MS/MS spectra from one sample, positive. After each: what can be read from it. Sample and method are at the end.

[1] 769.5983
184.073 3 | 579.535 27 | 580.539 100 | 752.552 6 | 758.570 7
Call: Unassigned. RT = 384 s

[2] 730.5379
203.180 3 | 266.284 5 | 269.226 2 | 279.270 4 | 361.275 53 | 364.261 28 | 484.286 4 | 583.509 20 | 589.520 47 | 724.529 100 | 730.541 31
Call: phosphatidylethanolamine; PE 35:2; C40H76NO8P; [M+H]+. RT = 405 s.
Peaks: 266.284 C18H36N+ | 361.275 C23H37O3+ | 583.509 C39H67O3+ | 589.520 C38H69O4+ | 730.541 C40H77NO8P+ precursor

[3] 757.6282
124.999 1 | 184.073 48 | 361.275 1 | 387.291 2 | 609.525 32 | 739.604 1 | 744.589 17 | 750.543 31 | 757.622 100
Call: C43H86N2O6P+; most likely C43H85N2O6P as [M+H]+. No structure assigned. (p = 0.96). RT = 405 s.
Peaks: 184.073 C5H15NO4P+ | 757.622 C43H86N2O6P+ precursor

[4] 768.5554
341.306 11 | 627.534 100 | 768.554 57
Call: The ion is C43H79NO8P+. (p = 0.95). RT = 423 s.
Peaks: 341.306 C21H41O3+ | 627.534 C41H71O4+ | 768.554 C43H79NO8P+ precursor

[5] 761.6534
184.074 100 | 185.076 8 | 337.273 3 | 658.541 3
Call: [M+H]+ of SM 38:0;O2, C43H89N2O6P (rule-based lipid annotation). Only the total of carbons and double bonds is known. RT = 438 s.
Peaks: 184.074 C5H15NO4P+

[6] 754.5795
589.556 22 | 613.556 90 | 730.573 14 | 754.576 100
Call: The ion is C43H81NO7P+. Likely class: Glycerophospholipids. (p = 0.96). RT = 448 s.
Peaks: 589.556 C39H73O3+ | 613.556 C41H73O3+ | 754.576 C43H81NO7P+ precursor

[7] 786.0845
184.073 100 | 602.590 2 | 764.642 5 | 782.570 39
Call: No annotation. RT = 449 s

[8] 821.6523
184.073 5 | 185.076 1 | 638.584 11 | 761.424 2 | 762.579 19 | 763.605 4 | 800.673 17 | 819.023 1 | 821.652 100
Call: C46H91N2NaO6P+; most likely C46H91N2O6P as [M+Na]+. No structure assigned. (p = 0.92). RT = 459 s.
Peaks: 762.579 C43H82NNaO6P+ | 763.605 C43H85N2NaO5P+ | 821.652 C46H91N2NaO6P+ precursor

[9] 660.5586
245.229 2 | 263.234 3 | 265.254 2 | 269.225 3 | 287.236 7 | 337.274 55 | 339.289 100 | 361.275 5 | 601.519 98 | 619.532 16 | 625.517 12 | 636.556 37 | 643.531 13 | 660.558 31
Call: The ion is C41H74NO5+. (p = 1.00). RT = 464 s.
Peaks: 287.236 C20H31O+ | 337.274 C21H37O3+ | 339.289 C21H39O3+ | 361.275 C23H37O3+ | 601.519 C39H69O4+ | 619.532 C39H71O5+ | 625.517 C41H69O4+ | 643.531 C41H71O5+ | 660.558 C41H74NO5+ precursor

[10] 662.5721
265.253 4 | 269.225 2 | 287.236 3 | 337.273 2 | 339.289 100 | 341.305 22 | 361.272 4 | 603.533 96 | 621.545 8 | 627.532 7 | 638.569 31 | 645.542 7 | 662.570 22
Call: The ion is C41H76NO5+. Likely class: Glycerolipids. (p = 1.00). RT = 487 s.
Peaks: 339.289 C21H39O3+ | 341.305 C21H41O3+ | 361.272 C23H37O3+ | 603.533 C39H71O4+ | 621.545 C39H73O5+ | 627.532 C41H71O4+ | 645.542 C41H73O5+ | 662.570 C41H76NO5+ precursor

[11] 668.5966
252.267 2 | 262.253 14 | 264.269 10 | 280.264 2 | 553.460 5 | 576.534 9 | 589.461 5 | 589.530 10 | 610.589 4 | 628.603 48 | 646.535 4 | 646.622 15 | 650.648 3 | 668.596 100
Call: C42H79NNaO3+; most likely C42H79NO3 as [M+Na]+. No structure assigned. (p = 0.93). RT = 493 s.
Peaks: 252.267 C17H34N+ | 262.253 C18H32N+ | 264.269 C18H34N+ | 280.264 C18H34NO+ | 553.460 C35H62NaO3+ | 668.596 C42H79NNaO3+ precursor

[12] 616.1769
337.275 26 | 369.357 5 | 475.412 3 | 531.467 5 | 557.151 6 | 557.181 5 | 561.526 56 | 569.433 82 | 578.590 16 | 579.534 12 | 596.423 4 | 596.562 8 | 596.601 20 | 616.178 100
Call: Unassigned. RT = 495 s

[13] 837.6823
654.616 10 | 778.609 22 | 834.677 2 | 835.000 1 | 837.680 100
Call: Lipid SM 42:1;O2 (C47H95N2O6P, [M+Na]+); chains and positions are not fixed. (p = 0.94). RT = 504 s.
Peaks: 778.609 C44H86NNaO6P+ | 837.680 C47H95N2NaO6P+ precursor

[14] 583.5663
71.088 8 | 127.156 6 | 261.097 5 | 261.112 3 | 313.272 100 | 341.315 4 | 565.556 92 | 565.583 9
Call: The ion is C37H75O4+. Likely class: Glycerolipids. (p = 1.00). RT = 535 s.
Peaks: 313.272 C19H37O3+ | 565.556 C37H73O3+

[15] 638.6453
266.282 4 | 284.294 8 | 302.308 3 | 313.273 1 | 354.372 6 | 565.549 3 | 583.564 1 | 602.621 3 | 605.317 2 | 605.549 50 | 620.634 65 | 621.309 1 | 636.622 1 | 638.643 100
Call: C41H84NO3+; most likely C41H83NO3 as [M+H]+. No structure assigned. (p = 0.91). RT = 536 s.
Peaks: 266.282 C18H36N+ | 284.294 C18H38NO+ | 302.308 C18H40NO2+ | 354.372 C23H48NO+ | 602.621 C41H80NO+ | 620.634 C41H82NO2+ | 638.643 C41H84NO3+ precursor

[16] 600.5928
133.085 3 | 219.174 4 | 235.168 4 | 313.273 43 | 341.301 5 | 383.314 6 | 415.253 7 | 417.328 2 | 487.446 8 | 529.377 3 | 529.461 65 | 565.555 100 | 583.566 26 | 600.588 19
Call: C37H78NO4+; most likely C37H74O4 as [M+NH4]+. No structure assigned. (p = 1.00). RT = 541 s.
Peaks: 219.174 C15H23O+ | 313.273 C19H37O3+ | 565.555 C37H73O3+ | 583.566 C37H75O4+ | 600.588 C37H78NO4+ precursor

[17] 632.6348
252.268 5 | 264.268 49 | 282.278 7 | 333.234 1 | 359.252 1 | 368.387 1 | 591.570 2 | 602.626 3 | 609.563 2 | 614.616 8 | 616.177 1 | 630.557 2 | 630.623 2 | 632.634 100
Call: ceramide; Cer 18:1;O2/24:0; C42H83NO3; [M+H-H2O]+. Double-bond positions are not determined. RT = 542 s.
Peaks: 252.268 C17H34N+ | 264.268 C18H34N+ | 282.278 C18H36NO+ | 602.626 C41H80NO+ | 632.634 C42H82NO2+ precursor

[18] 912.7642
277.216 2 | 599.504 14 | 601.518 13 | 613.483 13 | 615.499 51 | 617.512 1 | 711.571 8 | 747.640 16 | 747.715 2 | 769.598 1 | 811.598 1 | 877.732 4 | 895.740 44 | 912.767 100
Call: The ion is C57H102NO7+. (p = 1.00). RT = 555 s.
Peaks: 277.216 C18H29O2+ | 599.504 C39H67O4+ | 601.518 C39H69O4+ | 613.483 C39H65O5+ | 615.499 C39H67O5+ | 877.732 C57H97O6+ | 895.740 C57H99O7+ | 912.767 C57H102NO7+ precursor

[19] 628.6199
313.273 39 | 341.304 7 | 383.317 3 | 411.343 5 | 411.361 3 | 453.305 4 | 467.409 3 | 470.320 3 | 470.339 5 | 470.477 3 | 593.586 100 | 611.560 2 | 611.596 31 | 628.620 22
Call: C39H82NO4+; most likely C39H78O4 as [M+NH4]+. No structure assigned. Likely class: Glycerolipids. (p = 0.99). RT = 565 s.
Peaks: 313.273 C19H37O3+ | 341.304 C21H41O3+ | 593.586 C39H77O3+ | 611.596 C39H79O4+ | 628.620 C39H82NO4+ precursor

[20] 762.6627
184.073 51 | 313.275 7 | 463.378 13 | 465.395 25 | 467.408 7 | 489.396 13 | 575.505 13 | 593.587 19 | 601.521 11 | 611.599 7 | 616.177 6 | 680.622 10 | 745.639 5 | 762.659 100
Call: Lipid: TG 44:3 (C47H84O6, [M+NH4]+). RT = 565 s.
Peaks: 313.275 C19H37O3+ | 463.378 C29H51O4+ | 465.395 C29H53O4+ | 467.408 C29H55O4+ | 489.396 C31H53O4+ | 575.505 C37H67O4+ | 593.587 C39H77O3+ | 601.521 C39H69O4+ | 611.599 C39H79O4+ | 680.622 C42H82NO5+ | 745.639 C47H85O6+ | 762.659 C47H88NO6+ precursor

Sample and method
Species: Mus musculus
Run details: material: plasma; time: 10 months; treatment: maternal Western high-fat diet, no BPA
Study: Metabolomics Workbench ST000670 - GNPS - Exposure to high fat diets and bisphenol
